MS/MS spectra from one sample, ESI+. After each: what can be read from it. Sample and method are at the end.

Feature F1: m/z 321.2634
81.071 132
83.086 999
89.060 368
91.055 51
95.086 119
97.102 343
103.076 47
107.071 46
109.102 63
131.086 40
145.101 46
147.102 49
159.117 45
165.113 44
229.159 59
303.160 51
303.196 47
Ion C17H37O5+, likely [M+H]+ of C17H36O5; structure open. (p = 0.93). RT = 7.9 min.
Peak assignments: 81.071 C6H9+; 83.086 C6H11+; 91.055 C7H7+; 95.086 C7H11+; 97.102 C7H13+; 103.076 C5H11O2+; 107.071 C4H11O3+; 109.102 C8H13+; 131.086 C10H11+; 145.101 C11H13+; 147.102 C7H15O3+; 159.117 C12H15+; 165.113 C7H17O4+

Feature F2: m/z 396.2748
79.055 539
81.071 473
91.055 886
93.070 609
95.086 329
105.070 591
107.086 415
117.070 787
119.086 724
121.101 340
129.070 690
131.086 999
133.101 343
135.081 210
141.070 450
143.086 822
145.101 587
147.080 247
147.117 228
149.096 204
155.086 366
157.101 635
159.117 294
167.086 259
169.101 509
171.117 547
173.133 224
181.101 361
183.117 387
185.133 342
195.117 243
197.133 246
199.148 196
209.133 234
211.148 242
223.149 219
The ion is C22H38NO5+. (p = 1.00). RT = 8.2 min.
Peak assignments: 79.055 C6H7+; 81.071 C6H9+; 91.055 C7H7+; 93.070 C7H9+; 95.086 C7H11+; 105.070 C8H9+; 107.086 C8H11+; 117.070 C9H9+; 119.086 C9H11+; 121.101 C9H13+; 129.070 C10H9+; 131.086 C10H11+; 133.101 C10H13+; 135.081 C9H11O+; 141.070 C11H9+; 143.086 C11H11+; 145.101 C11H13+; 147.080 C10H11O+; 147.117 C11H15+; 149.096 C10H13O+; 155.086 C12H11+; 157.101 C12H13+; 159.117 C12H15+; 167.086 C13H11+; 169.101 C13H13+; 171.117 C13H15+; 173.133 C13H17+; 181.101 C14H13+; 183.117 C14H15+; 185.133 C14H17+; 195.117 C15H15+; 197.133 C15H17+; 199.148 C15H19+; 209.133 C16H17+; 211.148 C16H19+

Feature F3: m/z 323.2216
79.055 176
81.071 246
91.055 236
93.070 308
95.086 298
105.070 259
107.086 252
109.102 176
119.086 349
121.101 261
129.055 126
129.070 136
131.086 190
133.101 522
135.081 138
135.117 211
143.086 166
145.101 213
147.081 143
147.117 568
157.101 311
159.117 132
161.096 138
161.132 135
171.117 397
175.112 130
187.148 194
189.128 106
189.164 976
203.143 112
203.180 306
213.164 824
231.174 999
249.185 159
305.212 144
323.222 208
The ion is C19H31O4+. (p = 1.00). RT = 8.3 min.
Peak assignments: 79.055 C6H7+; 81.071 C6H9+; 91.055 C7H7+; 93.070 C7H9+; 95.086 C7H11+; 105.070 C8H9+; 107.086 C8H11+; 109.102 C8H13+; 119.086 C9H11+; 121.101 C9H13+; 129.055 C6H9O3+; 129.070 C10H9+; 131.086 C10H11+; 133.101 C10H13+; 135.081 C9H11O+; 135.117 C10H15+; 143.086 C11H11+; 145.101 C11H13+; 147.081 C10H11O+; 147.117 C11H15+; 157.101 C12H13+; 159.117 C12H15+; 161.096 C11H13O+; 161.132 C12H17+; 171.117 C13H15+; 175.112 C12H15O+; 187.148 C14H19+; 189.128 C13H17O+; 189.164 C14H21+; 203.143 C14H19O+; 203.180 C15H23+; 213.164 C16H21+; 231.174 C16H23O+; 249.185 C16H25O2+; 305.212 C19H29O3+; 323.222 precursor

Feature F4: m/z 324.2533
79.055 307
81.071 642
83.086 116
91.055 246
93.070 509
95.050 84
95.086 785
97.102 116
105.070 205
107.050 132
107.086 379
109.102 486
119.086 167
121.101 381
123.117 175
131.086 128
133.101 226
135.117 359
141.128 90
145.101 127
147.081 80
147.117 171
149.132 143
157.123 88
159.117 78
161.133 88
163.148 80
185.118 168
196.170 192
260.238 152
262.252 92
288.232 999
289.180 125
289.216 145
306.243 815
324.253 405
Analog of rosiptor (C=C1CCC2C(CN)C(C3(C)CCC(O)CC3CO)CCC12C); mass difference +1.9793, +O -CH2. Likely C19H33NO3, observed as [M+H]+. The formula is firmer than the structure. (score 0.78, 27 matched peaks). RT = 8.2 min.
Peak assignments: 79.055 C6H7+; 81.071 C6H9+; 83.086 C6H11+; 91.055 C7H7+; 93.070 C7H9+; 95.050 C6H7O+; 95.086 C7H11+; 97.102 C7H13+; 105.070 C8H9+; 107.050 C7H7O+; 107.086 C8H11+; 109.102 C8H13+; 119.086 C9H11+; 121.101 C9H13+; 123.117 C9H15+; 131.086 C10H11+; 133.101 C10H13+; 135.117 C10H15+; 145.101 C11H13+; 147.081 C10H11O+; 147.117 C11H15+; 149.132 C11H17+; 159.117 C12H15+; 161.133 C12H17+; 163.148 C12H19+; 288.232 C19H30NO+; 289.216 C19H29O2+; 306.243 C19H32NO2+; 324.253 precursor

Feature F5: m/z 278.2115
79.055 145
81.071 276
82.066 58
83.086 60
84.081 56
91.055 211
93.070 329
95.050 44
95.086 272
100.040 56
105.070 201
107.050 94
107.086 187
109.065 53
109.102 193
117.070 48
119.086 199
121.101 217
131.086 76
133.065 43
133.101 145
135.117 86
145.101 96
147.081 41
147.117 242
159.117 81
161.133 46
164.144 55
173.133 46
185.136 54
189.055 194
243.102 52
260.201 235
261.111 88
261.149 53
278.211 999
The ion is C17H28NO2+. (p = 0.99). RT = 8.0 min.
Peak assignments: 79.055 C6H7+; 81.071 C6H9+; 82.066 C5H8N+; 83.086 C6H11+; 84.081 C5H10N+; 91.055 C7H7+; 93.070 C7H9+; 95.050 C6H7O+; 95.086 C7H11+; 100.040 C4H6NO2+; 105.070 C8H9+; 107.050 C7H7O+; 107.086 C8H11+; 109.065 C7H9O+; 109.102 C8H13+; 117.070 C9H9+; 119.086 C9H11+; 121.101 C9H13+; 131.086 C10H11+; 133.065 C9H9O+; 133.101 C10H13+; 135.117 C10H15+; 145.101 C11H13+; 147.081 C10H11O+; 147.117 C11H15+; 159.117 C12H15+; 161.133 C12H17+; 164.144 C11H18N+; 173.133 C13H17+; 260.201 C17H26NO+; 278.211 precursor

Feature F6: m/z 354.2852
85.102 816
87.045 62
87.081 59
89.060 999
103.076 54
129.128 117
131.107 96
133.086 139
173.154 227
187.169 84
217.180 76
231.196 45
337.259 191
Ion C17H40NO6+, likely [M+NH4]+ of C17H36O6; structure open. Likely class: Organooxygen compounds. (p = 0.99). RT = 8.5 min.
Peak assignments: 85.102 C6H13+; 87.045 C4H7O2+; 87.081 C5H11O+; 89.060 C4H9O2+; 103.076 C5H11O2+; 129.128 C8H17O+; 131.107 C7H15O2+; 133.086 C6H13O3+; 173.154 C10H21O2+; 187.169 C11H23O2+; 337.259 C17H37O6+

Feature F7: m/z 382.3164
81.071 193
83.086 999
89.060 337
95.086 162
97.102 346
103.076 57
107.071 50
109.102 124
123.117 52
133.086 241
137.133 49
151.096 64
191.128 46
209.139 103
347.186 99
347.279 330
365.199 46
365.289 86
Ion C19H44NO6+, likely [M+NH4]+ of C19H40O6; structure open. (p = 0.97). RT = 8.0 min.
Peak assignments: 81.071 C6H9+; 83.086 C6H11+; 89.060 C4H9O2+; 95.086 C7H11+; 97.102 C7H13+; 103.076 C5H11O2+; 107.071 C4H11O3+; 109.102 C8H13+; 123.117 C9H15+; 133.086 C6H13O3+; 137.133 C10H17+; 151.096 C6H15O4+; 191.128 C9H19O4+; 209.139 C9H21O5+; 347.279 C19H39O5+

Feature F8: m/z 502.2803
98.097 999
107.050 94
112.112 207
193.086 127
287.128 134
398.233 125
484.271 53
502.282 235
The ion is C28H40NO7+. (p = 0.95). RT = 8.3 min.
Peak assignments: 98.097 C6H12N+; 107.050 C7H7O+; 112.112 C7H14N+; 193.086 C11H13O3+; 287.128 C17H19O4+; 398.233 C24H32NO4+; 484.271 C28H38NO6+; 502.282 precursor

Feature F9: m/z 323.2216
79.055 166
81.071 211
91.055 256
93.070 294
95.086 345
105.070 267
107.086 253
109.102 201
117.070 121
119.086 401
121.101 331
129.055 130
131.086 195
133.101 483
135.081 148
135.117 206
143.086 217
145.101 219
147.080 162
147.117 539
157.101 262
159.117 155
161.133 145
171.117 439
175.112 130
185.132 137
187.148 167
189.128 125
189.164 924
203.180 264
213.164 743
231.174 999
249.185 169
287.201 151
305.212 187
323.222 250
The ion is C19H31O4+. (p = 1.00). RT = 8.5 min.
Peak assignments: 79.055 C6H7+; 81.071 C6H9+; 91.055 C7H7+; 93.070 C7H9+; 95.086 C7H11+; 105.070 C8H9+; 107.086 C8H11+; 109.102 C8H13+; 117.070 C9H9+; 119.086 C9H11+; 121.101 C9H13+; 129.055 C6H9O3+; 131.086 C10H11+; 133.101 C10H13+; 135.081 C9H11O+; 135.117 C10H15+; 143.086 C11H11+; 145.101 C11H13+; 147.080 C10H11O+; 147.117 C11H15+; 157.101 C12H13+; 159.117 C12H15+; 161.133 C12H17+; 171.117 C13H15+; 175.112 C12H15O+; 187.148 C14H19+; 189.128 C13H17O+; 189.164 C14H21+; 203.180 C15H23+; 213.164 C16H21+; 231.174 C16H23O+; 249.185 C16H25O2+; 287.201 C19H27O2+; 305.212 C19H29O3+; 323.222 precursor

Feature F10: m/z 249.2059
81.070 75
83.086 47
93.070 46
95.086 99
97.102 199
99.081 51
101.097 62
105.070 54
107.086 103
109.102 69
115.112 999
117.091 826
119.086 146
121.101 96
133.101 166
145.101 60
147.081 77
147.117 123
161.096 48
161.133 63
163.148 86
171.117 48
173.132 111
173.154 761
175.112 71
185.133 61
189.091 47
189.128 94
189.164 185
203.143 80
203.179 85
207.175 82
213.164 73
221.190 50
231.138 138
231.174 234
Ion C13H29O4+, likely [M+H]+ of C13H28O4; structure open. Likely class: Organooxygen compounds. (p = 0.93). RT = 8.0 min.
Peak assignments: 81.070 C6H9+; 83.086 C6H11+; 93.070 C7H9+; 95.086 C7H11+; 97.102 C7H13+; 99.081 C6H11O+; 101.097 C6H13O+; 105.070 C8H9+; 107.086 C8H11+; 109.102 C8H13+; 115.112 C7H15O+; 117.091 C6H13O2+; 119.086 C9H11+; 121.101 C9H13+; 133.101 C10H13+; 147.117 C11H15+; 161.133 C12H17+; 163.148 C12H19+; 173.154 C10H21O2+

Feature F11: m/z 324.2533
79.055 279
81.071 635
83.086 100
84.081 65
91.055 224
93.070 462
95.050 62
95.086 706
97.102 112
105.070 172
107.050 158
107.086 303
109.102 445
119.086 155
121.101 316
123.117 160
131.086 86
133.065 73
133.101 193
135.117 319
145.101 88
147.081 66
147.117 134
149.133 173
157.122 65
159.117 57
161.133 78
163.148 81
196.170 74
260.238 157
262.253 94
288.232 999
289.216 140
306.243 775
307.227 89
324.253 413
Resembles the [M+H]+ spectrum of rosiptor (C=C1CCC2C(CN)C(C3(C)CCC(O)CC3CO)CCC12C, m/z 322.2741); the precursor differs by +O -CH2. Formula C19H33NO3, [M+H]+. Treat the relationship as a lead only. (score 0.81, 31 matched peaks). RT = 8.1 min.
Peak assignments: 79.055 C6H7+; 81.071 C6H9+; 83.086 C6H11+; 91.055 C7H7+; 93.070 C7H9+; 95.050 C6H7O+; 95.086 C7H11+; 97.102 C7H13+; 105.070 C8H9+; 107.050 C7H7O+; 107.086 C8H11+; 109.102 C8H13+; 119.086 C9H11+; 121.101 C9H13+; 123.117 C9H15+; 131.086 C10H11+; 133.065 C9H9O+; 133.101 C10H13+; 135.117 C10H15+; 145.101 C11H13+; 147.081 C10H11O+; 147.117 C11H15+; 149.133 C11H17+; 159.117 C12H15+; 161.133 C12H17+; 163.148 C12H19+; 288.232 C19H30NO+; 289.216 C19H29O2+; 306.243 C19H32NO2+; 324.253 precursor

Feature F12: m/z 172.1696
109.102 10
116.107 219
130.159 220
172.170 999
Ion C10H22NO+, likely [M+H]+ of C10H21NO; structure open. Likely class: Carboxylic acids and derivatives. (p = 0.98). RT = 8.2 min.
Peak assignments: 109.102 C8H13+; 116.107 C6H14NO+; 130.159 C8H20N+; 172.170 precursor
Possible structures for C10H21NO [M+H]+ (probability): 0.17 N,N-Dibutylacetamide, CCCCN(CCCC)C(C)=O; 0.83 something else

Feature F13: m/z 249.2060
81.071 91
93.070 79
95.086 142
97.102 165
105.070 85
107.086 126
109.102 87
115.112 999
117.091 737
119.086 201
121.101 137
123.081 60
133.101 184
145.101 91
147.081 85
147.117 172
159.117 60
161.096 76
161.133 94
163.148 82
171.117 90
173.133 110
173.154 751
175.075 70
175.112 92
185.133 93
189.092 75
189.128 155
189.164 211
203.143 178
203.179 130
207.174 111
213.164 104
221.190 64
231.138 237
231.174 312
Ion C13H29O4+, likely [M+H]+ of C13H28O4; structure open. Likely class: Organooxygen compounds. (p = 0.92). RT = 8.1 min.
Peak assignments: 81.071 C6H9+; 93.070 C7H9+; 95.086 C7H11+; 97.102 C7H13+; 105.070 C8H9+; 107.086 C8H11+; 109.102 C8H13+; 115.112 C7H15O+; 117.091 C6H13O2+; 119.086 C9H11+; 121.101 C9H13+; 123.081 C8H11O+; 133.101 C10H13+; 147.117 C11H15+; 161.133 C12H17+; 163.148 C12H19+; 173.154 C10H21O2+

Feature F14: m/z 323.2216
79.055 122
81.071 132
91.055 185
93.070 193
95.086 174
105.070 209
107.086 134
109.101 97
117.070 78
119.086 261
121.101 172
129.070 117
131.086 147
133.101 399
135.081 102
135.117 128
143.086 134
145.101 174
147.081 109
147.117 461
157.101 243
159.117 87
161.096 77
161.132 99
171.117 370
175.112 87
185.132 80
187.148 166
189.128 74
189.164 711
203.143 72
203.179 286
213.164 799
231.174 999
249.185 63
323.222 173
The ion is C19H31O4+. (p = 1.00). RT = 8.6 min.
Peak assignments: 79.055 C6H7+; 81.071 C6H9+; 91.055 C7H7+; 93.070 C7H9+; 95.086 C7H11+; 105.070 C8H9+; 107.086 C8H11+; 109.101 C8H13+; 117.070 C9H9+; 119.086 C9H11+; 121.101 C9H13+; 129.070 C10H9+; 131.086 C10H11+; 133.101 C10H13+; 135.081 C9H11O+; 135.117 C10H15+; 143.086 C11H11+; 145.101 C11H13+; 147.081 C10H11O+; 147.117 C11H15+; 157.101 C12H13+; 159.117 C12H15+; 161.096 C11H13O+; 161.132 C12H17+; 171.117 C13H15+; 175.112 C12H15O+; 187.148 C14H19+; 189.128 C13H17O+; 189.164 C14H21+; 203.143 C14H19O+; 203.179 C15H23+; 213.164 C16H21+; 231.174 C16H23O+; 249.185 C16H25O2+; 323.222 precursor

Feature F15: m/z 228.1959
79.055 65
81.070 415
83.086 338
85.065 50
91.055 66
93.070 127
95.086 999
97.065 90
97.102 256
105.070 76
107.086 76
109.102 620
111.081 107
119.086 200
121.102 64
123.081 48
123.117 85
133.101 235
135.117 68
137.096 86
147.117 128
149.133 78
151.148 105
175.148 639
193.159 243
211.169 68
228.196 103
The ion is C13H26NO2+. Likely class: Fatty Acyls. (p = 1.00). RT = 8.2 min.
Peak assignments: 79.055 C6H7+; 81.070 C6H9+; 83.086 C6H11+; 85.065 C5H9O+; 91.055 C7H7+; 93.070 C7H9+; 95.086 C7H11+; 97.065 C6H9O+; 97.102 C7H13+; 105.070 C8H9+; 107.086 C8H11+; 109.102 C8H13+; 111.081 C7H11O+; 119.086 C9H11+; 121.102 C9H13+; 123.081 C8H11O+; 123.117 C9H15+; 133.101 C10H13+; 135.117 C10H15+; 147.117 C11H15+; 149.133 C11H17+; 151.148 C11H19+; 175.148 C13H19+; 193.159 C13H21O+; 211.169 C13H23O2+; 228.196 precursor

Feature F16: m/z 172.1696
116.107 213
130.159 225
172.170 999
Ion C10H22NO+, likely [M+H]+ of C10H21NO; structure open. Likely class: Carboxylic acids and derivatives. (p = 0.98). RT = 8.3 min.
Peak assignments: 116.107 C6H14NO+; 130.159 C8H20N+; 172.170 precursor
Possible structures for C10H21NO [M+H]+ (probability): 0.17 N,N-Dibutylacetamide, CCCCN(CCCC)C(C)=O; 0.83 something else

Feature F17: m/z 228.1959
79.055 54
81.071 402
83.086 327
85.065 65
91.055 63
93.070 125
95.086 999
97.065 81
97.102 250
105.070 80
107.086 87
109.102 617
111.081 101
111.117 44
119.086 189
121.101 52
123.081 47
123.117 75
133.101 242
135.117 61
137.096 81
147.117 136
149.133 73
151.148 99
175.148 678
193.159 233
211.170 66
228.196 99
The ion is C13H26NO2+. Likely class: Fatty Acyls. (p = 1.00). RT = 8.3 min.
Peak assignments: 79.055 C6H7+; 81.071 C6H9+; 83.086 C6H11+; 85.065 C5H9O+; 91.055 C7H7+; 93.070 C7H9+; 95.086 C7H11+; 97.065 C6H9O+; 97.102 C7H13+; 105.070 C8H9+; 107.086 C8H11+; 109.102 C8H13+; 111.081 C7H11O+; 111.117 C8H15+; 119.086 C9H11+; 121.101 C9H13+; 123.081 C8H11O+; 123.117 C9H15+; 133.101 C10H13+; 135.117 C10H15+; 147.117 C11H15+; 149.133 C11H17+; 151.148 C11H19+; 175.148 C13H19+; 193.159 C13H21O+; 211.170 C13H23O2+; 228.196 precursor

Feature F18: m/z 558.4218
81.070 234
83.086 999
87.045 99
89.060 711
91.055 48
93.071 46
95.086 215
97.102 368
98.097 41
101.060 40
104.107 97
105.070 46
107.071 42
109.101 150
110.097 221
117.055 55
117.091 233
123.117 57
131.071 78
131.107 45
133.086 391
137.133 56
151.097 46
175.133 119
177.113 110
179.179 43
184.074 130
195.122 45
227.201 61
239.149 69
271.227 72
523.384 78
The ion is C27H60NO10+. (p = 0.94). RT = 8.2 min.
Peak assignments: 81.070 C6H9+; 83.086 C6H11+; 87.045 C4H7O2+; 89.060 C4H9O2+; 91.055 C7H7+; 93.071 C7H9+; 95.086 C7H11+; 97.102 C7H13+; 101.060 C5H9O2+; 105.070 C8H9+; 107.071 C4H11O3+; 109.101 C8H13+; 117.055 C5H9O3+; 117.091 C6H13O2+; 123.117 C9H15+; 131.071 C6H11O3+; 131.107 C7H15O2+; 133.086 C6H13O3+; 137.133 C10H17+; 151.097 C6H15O4+; 175.133 C9H19O3+; 177.113 C8H17O4+; 179.179 C13H23+; 184.074 C9H12O4+•; 195.122 C8H19O5+; 227.201 C14H27O2+; 239.149 C10H23O6+; 271.227 C16H31O3+; 523.384 C27H55O9+

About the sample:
Source given for the study: environmental samples
Instrument: Q Exactive
Preparation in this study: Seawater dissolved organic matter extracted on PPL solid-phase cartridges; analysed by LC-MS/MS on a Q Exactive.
Sample metadata: extract: PPL solid phase extraction; material: seawater dissolved organic matter (PPL extract); setting: coastal survey (SMART)
Title: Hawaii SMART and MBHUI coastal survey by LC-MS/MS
Keywords: DOM, Hawaii, Non-targeted LC-MS/MS
